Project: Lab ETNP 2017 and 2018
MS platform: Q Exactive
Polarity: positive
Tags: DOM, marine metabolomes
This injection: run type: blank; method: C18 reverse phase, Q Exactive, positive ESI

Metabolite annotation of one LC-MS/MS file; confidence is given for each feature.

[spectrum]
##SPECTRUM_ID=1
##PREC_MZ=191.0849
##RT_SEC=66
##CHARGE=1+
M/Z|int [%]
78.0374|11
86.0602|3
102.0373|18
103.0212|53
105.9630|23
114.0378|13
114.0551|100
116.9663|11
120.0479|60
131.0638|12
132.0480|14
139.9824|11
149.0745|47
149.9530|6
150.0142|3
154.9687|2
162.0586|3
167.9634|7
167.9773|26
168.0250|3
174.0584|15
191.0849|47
Likely formula C7H14N2O2S ([M+H]+, ion C7H15N2O2S+). Likely class: Carboxylic acids and derivatives.
Candidates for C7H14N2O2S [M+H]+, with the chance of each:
  S-[2-(3-aminopropanoylamino)ethyl] ethanethioate, CC(=O)SCCNC(=O)CCN, p=0.25
  CC(=O)NCCC(=O)SCCN (in silico), p=0.04
  other, p=0.71

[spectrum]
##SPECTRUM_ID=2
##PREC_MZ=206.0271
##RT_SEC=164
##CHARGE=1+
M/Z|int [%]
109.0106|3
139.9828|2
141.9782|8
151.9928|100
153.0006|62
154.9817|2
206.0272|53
Level 4: C10H8NO2S+.

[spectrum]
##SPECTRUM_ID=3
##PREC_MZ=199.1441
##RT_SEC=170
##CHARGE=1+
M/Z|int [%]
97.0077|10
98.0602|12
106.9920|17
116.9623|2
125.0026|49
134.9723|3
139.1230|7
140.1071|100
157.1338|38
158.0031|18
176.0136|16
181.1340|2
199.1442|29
The ion is C10H19N2O2+. Another ion of the same compound would help confirm this.

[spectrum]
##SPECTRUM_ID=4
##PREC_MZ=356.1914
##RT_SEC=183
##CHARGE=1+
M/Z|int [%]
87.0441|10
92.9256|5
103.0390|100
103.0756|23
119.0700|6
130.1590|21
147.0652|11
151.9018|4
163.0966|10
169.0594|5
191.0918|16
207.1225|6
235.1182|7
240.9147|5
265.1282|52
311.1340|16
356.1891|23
Main product ions: 311.1340 C12H23O9+, 265.1282 C11H21O7+, 103.0756 C5H11O2+, 103.0390 C4H7O3+. The ion is C14H30NO9+. Likely class: Carboxylic acids and derivatives.

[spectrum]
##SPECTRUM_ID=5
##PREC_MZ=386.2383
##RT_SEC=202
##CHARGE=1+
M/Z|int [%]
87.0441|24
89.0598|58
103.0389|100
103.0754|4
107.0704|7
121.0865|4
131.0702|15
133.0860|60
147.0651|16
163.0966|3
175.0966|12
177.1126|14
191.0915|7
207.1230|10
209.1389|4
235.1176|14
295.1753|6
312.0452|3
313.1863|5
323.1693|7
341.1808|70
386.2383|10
Peaks explained: 341.1808 C14H29O9+, 147.0651 C6H11O4+, 133.0860 C6H13O3+, 103.0389 C4H7O3+, 89.0598 C4H9O2+, 87.0441 C4H7O2+. Likely formula C16H32O9 ([M+NH4]+, ion C16H36NO9+).
Candidates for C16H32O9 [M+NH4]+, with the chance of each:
  CCOC(=O)COCCOCCOCCOCCOCCOCCO, p=0.14
  other, p=0.86

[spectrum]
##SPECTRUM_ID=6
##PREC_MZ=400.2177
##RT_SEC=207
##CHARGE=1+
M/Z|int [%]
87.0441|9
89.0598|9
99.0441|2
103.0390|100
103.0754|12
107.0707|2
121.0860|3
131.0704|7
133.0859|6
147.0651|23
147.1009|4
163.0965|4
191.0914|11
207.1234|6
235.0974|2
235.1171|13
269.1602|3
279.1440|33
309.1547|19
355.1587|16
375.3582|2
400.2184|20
Fragments: 279.1440 C12H23O7+, 147.0651 C6H11O4+, 103.0390 C4H7O3+. Likely formula C16H30O10 ([M+NH4]+, ion C16H34NO10+). Likely class: Carboxylic acids and derivatives.
Candidates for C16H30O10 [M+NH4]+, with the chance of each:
  COC(=O)CCOCCOCCOCCOCCOCCOCC(=O)O, p=0.14
  CCOC(=O)COCCOCCOCCOCCOCCOCC(=O)O (in silico), p=0.11
  other, p=0.75

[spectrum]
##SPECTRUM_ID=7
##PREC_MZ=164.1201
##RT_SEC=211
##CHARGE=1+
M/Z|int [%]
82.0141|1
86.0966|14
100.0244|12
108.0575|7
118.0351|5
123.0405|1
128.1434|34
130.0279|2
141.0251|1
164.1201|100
Likely formula C8H18ClN ([M+H]+, ion C8H19ClN+). Likely class: Organonitrogen compounds.
Candidates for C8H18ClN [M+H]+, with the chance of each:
  N-butyl-3-chlorobutan-1-amine, CCCCNCCC(C)Cl, p=0.13
  N-butyl-2-chlorobutan-1-amine, CCCCNCC(Cl)CC, p=0.04
  other, p=0.83

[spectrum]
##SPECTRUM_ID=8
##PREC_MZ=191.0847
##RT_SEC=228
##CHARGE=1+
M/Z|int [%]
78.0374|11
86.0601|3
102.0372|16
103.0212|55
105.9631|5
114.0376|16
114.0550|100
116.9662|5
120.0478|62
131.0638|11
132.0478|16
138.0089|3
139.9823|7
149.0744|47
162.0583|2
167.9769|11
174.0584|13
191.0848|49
The ion is C7H15N2O2S+. Likely class: Carboxylic acids and derivatives.

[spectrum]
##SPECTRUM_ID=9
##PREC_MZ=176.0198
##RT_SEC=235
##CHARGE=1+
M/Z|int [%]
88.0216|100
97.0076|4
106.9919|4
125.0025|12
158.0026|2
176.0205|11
The ion is C6H10NOS2+.
Candidates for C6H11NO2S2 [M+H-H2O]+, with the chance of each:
  3-(dimethylcarbamothioylsulfanyl)propanoic acid, CN(C)C(=S)SCCC(=O)O, p=0.30
  other, p=0.70

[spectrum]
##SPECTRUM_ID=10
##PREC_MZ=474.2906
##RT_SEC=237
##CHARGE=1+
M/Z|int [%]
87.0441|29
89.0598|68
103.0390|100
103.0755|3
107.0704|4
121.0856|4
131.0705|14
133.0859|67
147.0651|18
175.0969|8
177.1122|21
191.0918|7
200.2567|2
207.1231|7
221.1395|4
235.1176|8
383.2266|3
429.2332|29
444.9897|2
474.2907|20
Likely formula C20H40O11 ([M+NH4]+, ion C20H44NO11+).
Candidates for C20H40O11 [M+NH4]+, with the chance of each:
  CCOC(=O)COCCOCCOCCOCCOCCOCCOCCOCCO (in silico), p=0.19
  other, p=0.81

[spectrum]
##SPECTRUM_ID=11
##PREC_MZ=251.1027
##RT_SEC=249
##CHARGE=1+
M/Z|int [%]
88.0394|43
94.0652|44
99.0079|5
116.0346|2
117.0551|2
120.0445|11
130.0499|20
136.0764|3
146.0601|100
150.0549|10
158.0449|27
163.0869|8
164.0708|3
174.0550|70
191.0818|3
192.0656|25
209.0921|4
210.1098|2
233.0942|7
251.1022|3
Main product ions: 192.0656 C10H10NO3+, 174.0550 C10H8NO2+, 158.0449 C6H8NO4+, 146.0601 C9H8NO+, 94.0652 C6H8N+, 88.0394 C3H6NO2+. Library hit: CC(=O)NC(CC(=O)c1ccccc1N)C(=O)O; C12H14N2O4; [M+H]+. Regioisomers cannot be ruled out by MS2.

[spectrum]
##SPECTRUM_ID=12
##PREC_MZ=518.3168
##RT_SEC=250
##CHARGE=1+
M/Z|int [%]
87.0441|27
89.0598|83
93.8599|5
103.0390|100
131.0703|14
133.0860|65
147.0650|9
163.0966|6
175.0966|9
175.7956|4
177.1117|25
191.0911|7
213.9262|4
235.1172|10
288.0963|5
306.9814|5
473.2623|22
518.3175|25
Assigned ions: 133.0860 C6H13O3+, 103.0390 C4H7O3+, 89.0598 C4H9O2+. Likely formula C22H44O12 ([M+NH4]+, ion C22H48NO12+). Likely class: Carboxylic acids and derivatives.
Candidates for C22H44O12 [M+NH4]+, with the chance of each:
  CCOC(=O)COCCOCCOCCOCCOCCOCCOCCOCCOCCO (in silico), p=0.20
  COC(=O)CCOCCOCCOCCOCCOCCOCCOCCOCCOCCO, p=0.03
  other, p=0.77

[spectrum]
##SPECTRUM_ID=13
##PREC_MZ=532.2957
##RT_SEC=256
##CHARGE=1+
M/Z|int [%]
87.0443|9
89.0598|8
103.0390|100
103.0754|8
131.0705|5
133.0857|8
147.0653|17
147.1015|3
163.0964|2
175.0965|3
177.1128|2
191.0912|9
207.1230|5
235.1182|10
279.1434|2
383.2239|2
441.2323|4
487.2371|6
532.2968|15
Likely formula C22H42O13 ([M+NH4]+, ion C22H46NO13+).
Candidates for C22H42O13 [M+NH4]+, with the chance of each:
  COC(=O)CCOCCOCCOCCOCCOCCOCCOCCOCCOCC(=O)O, p=0.21
  O=CCOCCOCCOCCOCCOCCOCCOCCOCCOCCOCC(=O)O, p=0.18
  COC(=O)COCCOCCOCCOCCOCCOCCOCCOCCOCC(=O)OC, p=0.06
  CC(=O)OCCOCCOCCOCCOCCOCCOCCOCCOCCOCC(=O)O, p=0.06
  other, p=0.49

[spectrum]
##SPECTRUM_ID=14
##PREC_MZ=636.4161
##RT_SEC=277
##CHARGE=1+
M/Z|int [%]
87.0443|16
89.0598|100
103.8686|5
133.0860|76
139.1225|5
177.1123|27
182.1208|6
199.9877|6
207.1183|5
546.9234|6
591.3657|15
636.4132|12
Likely formula C28H58O14 ([M+NH4]+, ion C28H62NO14+). Likely class: Organooxygen compounds.
Candidates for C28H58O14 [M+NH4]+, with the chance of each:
  CCOCCOCCOCCOCCOCCOCCOCCOCCOCCOCCOCCOCCOCCO, p=0.19
  OCCOCCOCCOCCOCCOCCOCCCCOCCOCCOCCOCCOCCOCCO (in silico), p=0.13
  other, p=0.68

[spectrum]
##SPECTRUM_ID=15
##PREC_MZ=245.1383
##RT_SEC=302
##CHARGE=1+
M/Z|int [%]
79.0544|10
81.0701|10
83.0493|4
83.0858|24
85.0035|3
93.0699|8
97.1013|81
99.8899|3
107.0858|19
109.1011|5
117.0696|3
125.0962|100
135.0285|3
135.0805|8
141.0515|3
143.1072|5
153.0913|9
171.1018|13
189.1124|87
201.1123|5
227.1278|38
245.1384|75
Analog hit: Diethyl 2-methyl-3-oxosuccinate | CCOC(=O)C(=O)C(C)C(=O)OCC | [M+H]+ | delta +42.0470 | +C3H6. So [M+H]+ of C12H20O5. Treat the relationship as a lead only.

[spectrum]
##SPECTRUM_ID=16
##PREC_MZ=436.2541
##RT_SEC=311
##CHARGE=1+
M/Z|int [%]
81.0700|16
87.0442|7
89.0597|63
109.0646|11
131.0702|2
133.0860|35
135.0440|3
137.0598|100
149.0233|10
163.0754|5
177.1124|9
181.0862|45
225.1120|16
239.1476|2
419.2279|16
Main product ions: 137.0598 C8H9O2+, 89.0597 C4H9O2+. Likely formula C20H34O9 ([M+NH4]+, ion C20H38NO9+). Likely class: Phenol ethers.

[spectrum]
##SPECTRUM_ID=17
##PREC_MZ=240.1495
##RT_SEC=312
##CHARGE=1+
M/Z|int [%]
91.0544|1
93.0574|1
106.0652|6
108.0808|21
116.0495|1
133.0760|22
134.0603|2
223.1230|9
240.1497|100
Peaks explained: 223.1230 C15H15N2+, 133.0760 C8H9N2+, 108.0808 C7H10N+, 106.0652 C7H8N+. C15H17N3, seen as [M+H]+. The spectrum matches Ditolylguanidine, Cc1ccccc1NC(=N)Nc1ccccc1C (MSI level 2). Regioisomers cannot be ruled out by MS2.

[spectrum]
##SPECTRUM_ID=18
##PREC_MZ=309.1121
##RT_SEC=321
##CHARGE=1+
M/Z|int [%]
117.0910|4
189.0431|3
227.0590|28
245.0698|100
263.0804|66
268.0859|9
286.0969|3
No annotation.

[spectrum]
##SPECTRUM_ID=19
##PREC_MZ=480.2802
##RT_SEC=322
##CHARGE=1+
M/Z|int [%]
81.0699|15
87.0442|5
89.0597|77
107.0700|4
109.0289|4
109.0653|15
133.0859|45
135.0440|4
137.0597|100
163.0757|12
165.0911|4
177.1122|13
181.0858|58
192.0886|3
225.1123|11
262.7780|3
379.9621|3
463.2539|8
Likely formula C22H38O10 ([M+NH4]+, ion C22H42NO10+). Likely class: Phenol ethers.
Candidates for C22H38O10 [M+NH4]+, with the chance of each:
  OCCOCCOCCOCCOc1ccc(OCCOCCOCCOCCO)cc1, p=0.15
  OCCOCCOCCOCCOc1ccccc1OCCOCCOCCOCCO, p=0.09
  OCCOCCOCCOCCOCCOCCOCCOCCOc1ccc(O)cc1 (in silico), p=0.08
  OCCOCCOCCOCCOCCOCCOCCOCCOc1ccccc1O (in silico), p=0.05
  other, p=0.63

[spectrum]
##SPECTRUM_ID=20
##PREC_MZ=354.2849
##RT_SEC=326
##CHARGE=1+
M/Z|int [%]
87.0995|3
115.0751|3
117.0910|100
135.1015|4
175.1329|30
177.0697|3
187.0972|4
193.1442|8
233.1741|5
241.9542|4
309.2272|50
Likely formula C17H36O6 ([M+NH4]+, ion C17H40NO6+). Likely class: Organooxygen compounds.
Candidates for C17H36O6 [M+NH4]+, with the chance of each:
  CCOCC(C)OCC(C)OCC(C)OCC(C)OCC(C)O, p=0.43
  CCOC(C)COC(C)COC(C)COC(C)COC(C)CO, p=0.11
  CCOCCCOCCCOCCCOCCCOCCCO (in silico), p=0.03
  other, p=0.43
